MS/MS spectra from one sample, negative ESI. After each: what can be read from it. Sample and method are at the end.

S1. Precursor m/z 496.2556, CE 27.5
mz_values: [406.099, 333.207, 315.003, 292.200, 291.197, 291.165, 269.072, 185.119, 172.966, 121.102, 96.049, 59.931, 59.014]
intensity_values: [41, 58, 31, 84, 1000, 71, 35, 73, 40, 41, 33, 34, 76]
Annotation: No confident match or formula.

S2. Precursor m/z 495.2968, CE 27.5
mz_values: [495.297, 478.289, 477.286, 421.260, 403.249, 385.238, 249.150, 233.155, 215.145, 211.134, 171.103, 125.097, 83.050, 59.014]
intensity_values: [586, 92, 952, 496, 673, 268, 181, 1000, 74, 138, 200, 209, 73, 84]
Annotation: Ion formula C27H43O8-; adduct and structure open. Estimated probability 0.98.
Peak formulas, by exact mass: 59.014: C2H3O2-; 83.050: C5H7O-; 125.097: C8H13O-; 171.103: C9H15O3-; 211.134: C12H19O3-; 215.145: C15H19O-; 233.155: C15H21O2-; 249.150: C15H21O3-; 385.238: C24H33O4-; 403.249: C24H35O5-; 421.260: C24H37O6-; 477.286: C27H41O7-; 495.297: precursor

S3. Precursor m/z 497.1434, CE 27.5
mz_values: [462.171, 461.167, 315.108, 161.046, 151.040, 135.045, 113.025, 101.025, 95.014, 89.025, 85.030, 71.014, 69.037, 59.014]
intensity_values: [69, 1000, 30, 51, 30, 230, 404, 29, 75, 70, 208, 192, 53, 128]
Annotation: Verbasoside, C20H30O12, [M+Cl]-, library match (level 2). SMILES CC1OC(OC2C(O)C(CO)OC(OCCc3ccc(O)c(O)c3)C2O)C(O)C(O)C1O Stereochemistry is not determined. Belongs to Organic oxygen compounds / Organooxygen compounds.
Peak formulas, by exact mass: 59.014: C2H3O2-; 71.014: C3H3O2-; 85.030: C4H5O2-; 89.025: C3H5O3-; 95.014: C5H3O2-; 101.025: C4H5O3-; 113.025: C5H5O3-; 135.045: C8H7O2-; 461.167: C20H29O12-

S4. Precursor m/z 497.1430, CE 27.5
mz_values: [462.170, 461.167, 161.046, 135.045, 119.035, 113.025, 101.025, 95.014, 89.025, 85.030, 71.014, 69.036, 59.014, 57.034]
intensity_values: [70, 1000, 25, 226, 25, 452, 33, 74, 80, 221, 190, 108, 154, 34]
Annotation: Verbasoside, C20H30O12, [M+Cl]-, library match (level 2). SMILES CC1OC(OC2C(O)C(CO)OC(OCCc3ccc(O)c(O)c3)C2O)C(O)C(O)C1O A positional isomer or stereoisomer could give the same spectrum. Class: Organic oxygen compounds > Organooxygen compounds.
Peak formulas, by exact mass: 57.034: C3H5O-; 59.014: C2H3O2-; 71.014: C3H3O2-; 85.030: C4H5O2-; 89.025: C3H5O3-; 95.014: C5H3O2-; 101.025: C4H5O3-; 113.025: C5H5O3-; 119.035: C4H7O4-; 135.045: C8H7O2-; 461.167: C20H29O12-

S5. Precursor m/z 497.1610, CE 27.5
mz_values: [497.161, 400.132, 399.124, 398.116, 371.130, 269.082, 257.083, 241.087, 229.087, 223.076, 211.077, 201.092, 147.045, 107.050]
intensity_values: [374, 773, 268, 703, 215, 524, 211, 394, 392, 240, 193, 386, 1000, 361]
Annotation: Likely formula C30H26O7 ([M-H]-, ion C30H25O7-). Estimated probability 0.99.
Peak formulas, by exact mass: 107.050: C7H7O-; 147.045: C9H7O2-; 201.092: C13H13O2-; 211.077: C14H11O2-; 223.076: C15H11O2-; 229.087: C14H13O3-; 241.087: C15H13O3-; 257.083: C15H13O4-; 269.082: C16H13O4-; 371.130: C24H19O4-; 398.116: C25H18O5-•; 399.124: C25H19O5-; 400.132: C25H20O5-•; 497.161: precursor

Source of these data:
Species named by the depositors: Leonurus japonicus
Mass spectrometer: Q Exactive
Dataset: Reference metabolome of Leonurus japonicus, several tissues, redundant spectra removed
